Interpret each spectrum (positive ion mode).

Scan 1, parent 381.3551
	[95.087,43] C7H11+
	[121.102,40] C9H13+
	[135.117,34] C10H15+
	[147.118,42] C11H15+
	[149.134,32] C11H17+
	[159.119,26]
	[161.134,100] C12H17+
	[163.152,37]
	[175.149,55] C13H19+
	[215.180,46] C16H23+
	[229.200,36]
	[257.229,31] C19H29+
	[283.240,28] C21H31+
	[297.260,38] C22H33+
Result: Composition C28H45+; not identified further. Likely class: Steroids and steroid derivatives. Retention 1005 s.
Chance of each structure: 7% 24-Methylenecholesterol, C=C(CCC(C)C1CCC2C3CC=C4CC(O)CCC4(C)C3CCC12C)C(C)C as [M+H-H2O]+; 4% CC(CC1=CCCCC1)C1CCC2C3CC=C4CCCCC4(C)C3CCC12C as [M+H]+; 3% CC(C=CC(C)C(C)C)=C1CCC2C3CC=C4CCCCC4(C)C3CCC12C as [M+H]+; 3% CCC(C)(O)CCCC(C)C1CCC2C3CC=C4CC(O)CCC4(C)C3CCC12C as [M+H-2H2O]+; 83% none of these

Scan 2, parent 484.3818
	[109.100,4] C8H13+
	[137.135,11]
	[149.133,7] C11H17+
	[191.183,8]
	[205.198,6]
	[207.103,100]
	[208.107,12]
	[247.135,15]
	[275.163,6] C17H23O3+
	[467.354,16] C31H47O3+
	[484.377,14] precursor
Result: Composition C31H50NO3+; not identified further. Likely class: Prenol lipids. Retention 1009 s.

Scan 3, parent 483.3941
	[109.101,4] C8H13+
	[165.093,14]
	[423.362,13] C30H47O+
	[424.335,100]
	[425.338,39]
	[426.336,7] C28H44NO2+
Result: Composition C31H51N2O2+; not identified further. This ion alone may not settle the call. Retention 948 s.

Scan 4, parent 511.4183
	[109.102,33] C8H13+
	[133.102,37] C10H13+
	[135.118,29] C10H15+
	[161.134,35]
	[163.151,36]
	[191.182,33]
	[205.197,56] C15H25+
	[367.337,50] C27H43+
	[377.321,57] C28H41+
	[395.331,100] C28H43O+
	[396.336,34]
	[493.404,30] C34H53O2+
	[509.504,36]
	[511.414,69] precursor
Result: Composition C34H55O3+; not identified further. Retention 1065 s.

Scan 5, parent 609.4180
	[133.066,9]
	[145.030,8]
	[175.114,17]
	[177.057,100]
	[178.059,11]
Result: Unknown. Retention 1024 s.

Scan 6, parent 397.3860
	[95.086,18] C7H11+
	[109.102,13] C8H13+
	[123.118,14] C9H15+
	[149.136,11]
	[151.150,9]
	[177.166,16]
	[189.166,13]
	[191.182,10]
	[203.180,16] C15H23+
	[315.308,38] C23H39+
	[316.313,12]
	[327.307,17] C24H39+
	[379.256,10]
	[397.384,100] precursor
Result: Composition C29H49+; not identified further. Retention 1091 s.

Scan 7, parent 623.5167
	[95.086,26] C7H11+
	[109.104,26]
	[123.118,20] C9H15+
	[147.123,18]
	[149.134,31] C11H17+
	[163.148,19] C12H19+
	[177.057,75]
	[191.182,51]
	[203.181,34] C15H23+
	[205.199,26]
	[217.198,34]
	[409.383,100] C30H49+
	[410.386,46]
	[411.397,25]
Result: Composition C40H67N2O3+; not identified further. This ion alone may not settle the call. Retention 1137 s.

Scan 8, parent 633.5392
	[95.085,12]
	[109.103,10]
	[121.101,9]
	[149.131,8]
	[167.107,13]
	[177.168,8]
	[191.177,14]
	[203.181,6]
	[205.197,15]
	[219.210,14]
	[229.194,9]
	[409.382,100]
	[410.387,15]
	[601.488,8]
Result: Not annotated. Retention 1012 s.

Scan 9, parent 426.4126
	[81.070,100] C6H9+
	[95.086,74] C7H11+
	[109.101,87] C8H13+
	[121.102,55] C9H13+
	[123.117,53] C9H15+
	[137.134,79] C10H17+
	[149.134,85] C11H17+
	[163.150,48]
	[177.165,66] C13H21+
	[191.181,71] C14H23+
	[203.182,82]
	[217.196,48] C16H25+
	[259.243,86] C19H31+
	[409.383,78] C30H49+
Result: Composition C30H52N+; not identified further. Retention 1151 s.

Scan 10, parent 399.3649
	[83.053,1]
	[83.085,1] C6H11+
	[97.065,12] C6H9O+
	[109.065,13] C7H9O+
	[109.103,1]
	[123.080,1] C8H11O+
	[123.118,1] C9H15+
	[149.135,1]
	[161.132,1] C12H17+
	[177.131,1]
	[367.181,1]
	[381.354,3] C28H45+
	[397.323,2]
	[399.364,100] precursor
Result: C28H47O+; most likely C28H46O as [M+H]+. No structure assigned. Likely class: Steroids and steroid derivatives. Retention 1061 s.
Chance of each structure for C28H46O [M+H]+: 43% campest-4-en-3-one, CC(C)C(C)CCC(C)C1CCC2C3CCC4=CC(=O)CCC4(C)C3CCC12C; 10% CCC(C)CCCC(C)C1CCC2C3CCC4=CC(=O)CCC4(C)C3CCC12C; 4% CCC(CCCC1CCC2C3CCC4=CC(=O)CCC4(C)C3CCC12C)C(C)C; 4% CC(C)CCCC(C)C1CCC2C3C(C)CC4=CC(=O)CCC4(C)C3CCC12C; 4% CC(C)CCCC(C)C1CCC2C3CC(C)C4=CC(=O)CCC4(C)C3CCC12C; 35% none of these

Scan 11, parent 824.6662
	[262.254,33] C18H32N+
	[263.265,5]
	[280.266,4]
	[614.593,6] C41H76NO2+
	[626.587,23] C42H76NO2+
	[627.594,11] C39H79O5+
	[644.596,96] C42H78NO3+
	[645.600,40]
	[646.600,6] C38H80NO6+
	[662.599,10]
	[806.648,100] C48H88NO8+
	[806.737,5]
	[807.645,54]
	[808.668,7]
Result: C48H90NO9+; most likely C48H89NO9 as [M+H]+. No structure assigned. Likely class: Sphingolipids. Retention 1127 s.

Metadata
Instrument: Maxis II q-TOF
Preparation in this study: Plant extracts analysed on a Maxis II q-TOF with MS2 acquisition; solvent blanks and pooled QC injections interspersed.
Run type: pooled QC
Project: Various plant parts
Repository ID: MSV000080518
